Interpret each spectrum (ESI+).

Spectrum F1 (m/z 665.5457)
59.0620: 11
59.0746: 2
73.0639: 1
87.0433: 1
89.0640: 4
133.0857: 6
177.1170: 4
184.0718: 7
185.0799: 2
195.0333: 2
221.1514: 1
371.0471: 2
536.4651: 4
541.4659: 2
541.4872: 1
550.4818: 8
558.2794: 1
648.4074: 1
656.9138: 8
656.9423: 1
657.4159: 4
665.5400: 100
Not annotated. Observed at 5.3 min.

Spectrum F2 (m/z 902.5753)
339.2891: 5 "C21H39O3+"
625.5176: 100
885.5469: 16 "C47H82O13P+"
902.5737: 16 "C47H85NO13P+ (precursor)"
Ion C47H85NO13P+, likely [M+NH4]+ of C47H81O13P; structure open. Class: Glycerophospholipids. (p = 1.00). Observed at 5.4 min.

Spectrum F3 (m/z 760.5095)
184.0735: 39
185.0760: 4
339.2916: 2
385.2773: 2
575.5035: 64 "C37H67O4+"
601.5173: 16 "C39H69O4+"
619.4648: 52
619.5277: 3
700.3171: 2
700.4912: 9 "C38H71NO8P+"
700.5309: 2
701.5581: 8
702.5583: 100
742.5331: 15
Level 3: PS 34:2 | C40H74NO10P | [M+H]+. Observed at 5.4 min.

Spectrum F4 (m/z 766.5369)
184.0758: 3
201.1636: 1
267.2114: 1
313.2723: 7 "C19H37O3+"
339.2899: 11 "C21H39O3+"
341.3055: 8 "C21H41O3+"
576.5042: 2
577.5015: 5
625.5168: 64
723.5251: 1
749.5304: 3
766.5340: 100 "C43H77NO8P+ (precursor)"
[M+H]+ of PE 38:5, C43H76NO8P (rule-based lipid annotation). Only the total of carbons and double bonds is known. Observed at 5.4 min.

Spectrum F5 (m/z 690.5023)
125.0005: 2
184.0730: 66 "C5H15NO4P+"
185.0771: 5
561.4844: 2
672.5460: 3
690.5081: 100 "C37H73NO8P+ (precursor)"
Fragments are those of a phosphatidylcholine. Mass fits PC 29:1, C37H72NO8P, as [M+H]+. Observed at 5.5 min.

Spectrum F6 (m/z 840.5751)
184.0726: 6 "C5H15NO4P+"
337.2711: 2
339.2889: 100 "C21H39O3+"
361.2741: 4 "C23H37O3+"
363.2890: 7 "C23H39O3+"
365.3091: 5
387.2898: 67 "C25H39O3+"
651.5370: 5
780.4410: 2
782.5416: 3
787.5193: 4
805.5358: 14 "C46H78O9P+"
822.5894: 6
822.6281: 2
823.5438: 35
840.5781: 85 "C46H83NO10P+ (precursor)"
Ion C46H83NO10P+, likely [M+NH4]+ of C46H79O10P; structure open. Class: Glycerophospholipids. (p = 0.98). Observed at 5.5 min.

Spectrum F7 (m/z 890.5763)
339.2924: 4
385.2744: 10
391.3196: 12 "C25H43O3+"
613.5184: 100 "C40H69O4+"
873.5509: 21 "C46H82O13P+"
890.5784: 22 "C46H85NO13P+ (precursor)"
[M+NH4]+ of PI 37:4, C46H81O13P (rule-based lipid annotation). Only the total of carbons and double bonds is known. Observed at 5.5 min.

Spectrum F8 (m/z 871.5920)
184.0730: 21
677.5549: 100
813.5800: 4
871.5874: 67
Unassigned. Observed at 5.6 min.

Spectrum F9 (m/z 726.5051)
146.9818: 3 "C2H5NaO4P+"
184.0713: 1
521.4542: 5
543.4375: 13 "C33H60NaO4+"
667.4286: 18 "C35H65NaO8P+"
726.5026: 100 "C38H74NNaO8P+ (precursor)"
Lipid PC 30:1 (C38H74NO8P, [M+Na]+); chains and positions are not fixed. (p = 0.98). Observed at 5.6 min.

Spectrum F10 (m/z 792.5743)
184.0739: 2
339.2892: 100 "C21H39O3+"
603.5334: 4 "C39H71O4+"
705.5226: 2
757.5361: 6 "C42H78O9P+"
775.5467: 19 "C42H80O10P+"
Ion C42H83NO10P+, likely [M+NH4]+ of C42H79O10P; structure open. Class: Glycerophospholipids. (p = 0.97). Observed at 5.6 min.

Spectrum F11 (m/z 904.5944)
627.5330: 100 "C41H71O4+"
805.5583: 2
887.5617: 14 "C47H84O13P+"
904.5945: 17 "C47H87NO13P+ (precursor)"
Ion C47H87NO13P+, likely [M+NH4]+ of C47H83O13P; structure open. Class: Glycerophospholipids. (p = 1.00). Observed at 5.7 min.

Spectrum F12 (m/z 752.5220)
146.9819: 2 "C2H5NaO4P+"
184.0730: 1
439.2235: 1
547.4696: 4
569.4532: 14
693.4438: 18 "C37H67NaO8P+"
694.5239: 1
752.5184: 100 "C40H76NNaO8P+ (precursor)"
Ion C40H76NNaO8P+, likely [M+Na]+ of C40H76NO8P; structure open. Class: Glycerophospholipids. (p = 0.98). Observed at 5.7 min.

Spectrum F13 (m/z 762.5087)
184.0730: 3
577.5175: 27 "C37H69O4+"
621.4859: 100
704.5206: 9
762.5066: 58 "C43H73NO8P+ (precursor)"
Level 3: PE 38:7 | C43H72NO8P | [M+H]+. Only the total of carbons and double bonds is known. Observed at 5.8 min.

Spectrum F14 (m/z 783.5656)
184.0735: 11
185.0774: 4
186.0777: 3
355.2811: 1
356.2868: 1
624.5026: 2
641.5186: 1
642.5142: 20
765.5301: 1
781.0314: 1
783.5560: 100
No annotation. Observed at 5.8 min.

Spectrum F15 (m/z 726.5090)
299.2581: 4
311.2588: 5 "C19H35O3+"
542.4910: 4
543.4919: 22 "C33H68O3P+"
585.4866: 100 "C38H65O4+"
666.4794: 4
667.4860: 36
PE 35:4, C40H72NO8P, [M+H]+; phosphatidylethanolamine by its class-specific fragments. Observed at 6.1 min.

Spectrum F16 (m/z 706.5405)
86.0985: 3
125.0009: 6 "C2H6O4P+"
184.0743: 66 "C5H15NO4P+"
184.8517: 2
184.9645: 5
185.0752: 5
185.1705: 2
450.2998: 1
468.3098: 2
496.3404: 2
523.4719: 1
577.5199: 5 "C37H69O4+"
704.2776: 8
706.5359: 100 "C38H77NO8P+ (precursor)"
[M+H]+ of PC 30:0, C38H76NO8P (rule-based lipid annotation). Observed at 6.1 min.

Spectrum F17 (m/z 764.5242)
184.0739: 4
337.2748: 5 "C21H37O3+"
339.2897: 6 "C21H39O3+"
623.5018: 100
706.5380: 18
764.5211: 46 "C43H75NO8P+ (precursor)"
[M+H]+ of PE 38:6, C43H74NO8P (rule-based lipid annotation). Observed at 6.2 min.

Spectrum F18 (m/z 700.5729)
252.2685: 4 "C17H34N+"
264.2689: 49 "C18H34N+"
282.2790: 6 "C18H36NO+"
490.4968: 3
502.4976: 17 "C34H64NO+"
504.5153: 4
520.5089: 59 "C34H66NO2+"
538.5193: 9 "C34H68NO3+"
682.5615: 100 "C40H76NO7+"
700.5724: 29 "C40H78NO8+ (precursor)"
[M+H]+ of HexCer 18:1;O2/16:0, C40H77NO8 (rule-based lipid annotation). Observed at 6.2 min.

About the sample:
Organism: Homo sapiens
Sample metadata: strain: Huh-7; material: cultured liver cells; method: positive mode QTOF
Data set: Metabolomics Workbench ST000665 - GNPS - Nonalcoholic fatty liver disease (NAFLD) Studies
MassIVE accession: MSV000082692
